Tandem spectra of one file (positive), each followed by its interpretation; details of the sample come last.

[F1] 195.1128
- below 8%: 122.0964 [C8H12N+ loss of C2H3NO2]; 154.0737; 88.0757 [C4H10NO+]; 80.0495 [C5H6N+]; 97.0760 [C5H9N2+ loss of C5H6O2]
- 8-33%: 70.0651 [C4H8N+]; 125.0710 [C6H9N2O+ loss of C4H6O]; 167.1180 [C9H15N2O+ loss of CO]; 98.0601 [C5H8NO+ loss of C5H7NO]
- above 33% of base peak: 195.1129 [precursor]
Assignment: Composition C10H15N2O2+; not identified further. Class: Carboxylic acids and derivatives. tR 139 s.

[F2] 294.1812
- below 8%: 277.1548 [C15H21N2O3+ loss of NH3]; 277.1184
- 8-33%: 84.0442 [C4H6NO+]; 129.1021 [C6H13N2O+]; 294.1815 [precursor]; 103.0541 [C8H7+]
- above 33% of base peak: 120.0806 [C8H10N+]; 84.0806 [C5H10N+]; 147.0763 [C5H11N2O3+]; 130.0497 [C5H8NO3+]
Assignment: Composition C15H24N3O3+; not identified further. Class: Carboxylic acids and derivatives. tR 139 s.

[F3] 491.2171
- below 8%: 171.0763 [C7H11N2O3+]; 491.2173 [precursor]; 246.0430 [C9H12NO5S+]; 101.0232 [C4H5O3+]; 183.1490 [C10H19N2O+]
- 8-33%: 182.0446 [C8H8NO4+]; 70.0650 [C4H8N+]; 263.0694
- above 33% of base peak: 229.1545 [C11H21N2O3+]
Assignment: Composition C20H35N4O8S+; not identified further. Class: Polypeptides. tR 140 s.

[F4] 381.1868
- below 8%: 129.1021 [C6H13N2O+]; 84.0806 [C5H10N+]; 164.1069 [C10H14NO+]
- 8-33%: 297.1448 [C14H21N2O5+ loss of CH8O4]; 219.1340 [C9H19N2O4+]; 345.1662 [C15H25N2O7+ loss of 2 H2O]; 230.1389 [C11H20NO4+]
- above 33% of base peak: 128.1069 [C7H14NO+]; 261.1447 [C11H21N2O5+]; 86.0963 [C5H12N+]
Assignment: Tentative composition C15H29N2O9+. tR 141 s.
Possible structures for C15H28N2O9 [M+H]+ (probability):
  CCC(C)C(NCC1(O)OCC(O)C(O)C1O)C(=O)NC(CO)C(=O)O 9%
  CC(C)CC(NC1OC(CO)C(O)C(O)C1O)C(=O)NC(CO)C(=O)O (in silico) 4%
  not listed 87%

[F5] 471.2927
- below 8%: 84.0808 [C5H10N+]; 227.1028 [C10H15N2O4+]; 343.1980 [C15H27N4O5+]
- 8-33%: 147.0765 [C5H11N2O3+]; 70.0651 [C4H8N+]; 129.1023 [C6H13N2O+]; 130.0499 [C5H8NO3+]
- above 33% of base peak: 244.1293 [C10H18N3O4+]; 471.2932 [precursor]
Assignment: Likely formula C21H38N6O6 ([M+H]+, ion C21H39N6O6+). Class: Carboxylic acids and derivatives. tR 142 s.
Possible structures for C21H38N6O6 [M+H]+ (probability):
  CC(C)C(NC(=O)C(N)CCCCN)C(=O)N1CCCC1C(=O)NC(CCC(N)=O)C(=O)O (in silico) 20%
  not listed 80%

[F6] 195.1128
- below 8%: 136.0993 [C8H12N2+•]; 122.0962 [C8H12N+ loss of C2H3NO2]; 149.1071 [C9H13N2+ loss of CH2O2]; 134.0962 [C9H12N+ loss of CH3NO2]; 108.0806 [C7H10N+ loss of C3H5NO2]
- 8-33%: 70.0650 [C4H8N+]; 125.0707 [C6H9N2O+ loss of C4H6O]; 167.1177 [C9H15N2O+ loss of CO]; 98.0599 [C5H8NO+ loss of C5H7NO]
- above 33% of base peak: 195.1126 [precursor]
Assignment: Composition C10H15N2O2+; not identified further. Class: Carboxylic acids and derivatives. tR 143 s.
Possible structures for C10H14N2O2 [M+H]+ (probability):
  O=C1C2CCCN2C(=O)C2CCCN12 44%
  C=CCC1NC(=O)C2CCCN2C1=O 9%
  3,6-bis(prop-2-enyl)piperazine-2,5-dione, C=CCC1NC(=O)C(CC=C)NC1=O 3%
  not listed 44%

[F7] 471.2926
- below 8%: 148.0798; 130.1056; 344.2013
- 8-33%: 147.0764 [C5H11N2O3+]; 129.1022 [C6H13N2O+]; 130.0498 [C5H8NO3+]; 84.0807 [C5H10N+]
- above 33% of base peak: 244.1293 [C10H18N3O4+]; 245.1326; 70.0650 [C4H8N+]
Assignment: Likely formula C21H38N6O6 ([M+H]+, ion C21H39N6O6+). Class: Carboxylic acids and derivatives. tR 144 s.
Possible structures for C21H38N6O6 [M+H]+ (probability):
  CC(C)C(NC(=O)C(N)CCCCN)C(=O)N1CCCC1C(=O)NC(CCC(N)=O)C(=O)O (in silico) 20%
  not listed 80%

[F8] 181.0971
- below 8%: 153.1022 [C8H13N2O+ loss of CO]; 84.0443 [C4H6NO+ loss of C5H7NO]; 56.0494 [C3H6N+]; 135.0916 [C8H11N2+ loss of CH2O2]; 98.0599 [C5H8NO+ loss of C4H5NO]; 96.0443 [C5H6NO+ loss of C4H7NO]; 102.0549 [C4H8NO2+ loss of C5H5N]
- 8-33%: 125.0709 [C6H9N2O+ loss of C3H4O]; 70.0650 [C4H8N+]
- above 33% of base peak: 181.0972 [precursor]
Assignment: Composition C9H13N2O2+; not identified further. May be an in-source fragment. tR 145 s.

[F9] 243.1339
- below 8%: 169.1336 [C9H17N2O+ loss of C2H2O3]; 121.0648; 56.0495 [C3H6N+]
- 8-33%: 225.1234 [C11H17N2O3+ loss of H2O]; 69.0698 [C5H9+]
- above 33% of base peak: 86.0964 [C5H12N+]; 197.1285 [C10H17N2O2+ loss of CH2O2]; 84.0444 [C4H6NO+]; 129.0658 [C5H9N2O2+]
Assignment: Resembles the [M+H]+ spectrum of Pyroglutamylvaline (CC(C)C(NC(=O)C1CCC(=O)N1)C(=O)O, m/z 229.1183); the precursor differs by +CH2. That gives C11H18N2O4 ([M+H]+). The scaffold is a hypothesis. tR 146 s.

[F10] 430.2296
- below 8%: 183.1129 [C9H15N2O2+]; 283.0928 [C12H15N2O6+]; 317.1463; 211.1079
- 8-33%: 86.0963 [C5H12N+]; 228.1344 [C10H18N3O3+]
- above 33% of base peak: 203.1027 [C8H15N2O4+]; 70.0650 [C4H8N+]
Assignment: Likely formula C18H31N5O7 ([M+H]+, ion C18H32N5O7+). Class: Polypeptides. tR 146 s.
Possible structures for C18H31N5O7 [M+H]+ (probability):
  CCC(C)C(N)C(=O)NC(CC(N)=O)C(=O)N1CCCC1C(=O)NC(CO)C(=O)O (in silico) 14%
  not listed 86%

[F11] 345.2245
- below 8%: 169.1086 [C7H13N4O+]; 158.0926 [C6H12N3O2+]
- 8-33%: 70.0652 [C4H8N+]; 232.1406 [C8H18N5O3+]; 175.1191 [C6H15N4O2+]; 86.0964 [C5H12N+]; 215.1140 [C8H15N4O3+]; 328.1980 [C14H26N5O4+ loss of NH3]; 112.0870 [C5H10N3+]
- above 33% of base peak: 345.2247 [precursor]
Assignment: Composition C14H29N6O4+; not identified further. Class: Polypeptides. tR 146 s.

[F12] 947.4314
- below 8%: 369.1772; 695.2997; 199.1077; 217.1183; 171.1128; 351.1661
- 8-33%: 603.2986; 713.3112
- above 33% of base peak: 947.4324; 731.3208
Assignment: Unknown. tR 147 s.

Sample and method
Acquired on: Orbitrap Fusion Lumos
Preparation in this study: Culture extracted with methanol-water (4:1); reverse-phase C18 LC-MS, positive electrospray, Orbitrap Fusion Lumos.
Run type: medium control
Method: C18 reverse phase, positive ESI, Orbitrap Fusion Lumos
Material: culture
Extract: methanol-water (4:1)
Treatment: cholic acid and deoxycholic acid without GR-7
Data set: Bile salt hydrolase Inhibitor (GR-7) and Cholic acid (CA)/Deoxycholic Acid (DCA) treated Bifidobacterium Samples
Keywords: Bifidobacterium, Bile Acids, GR-7
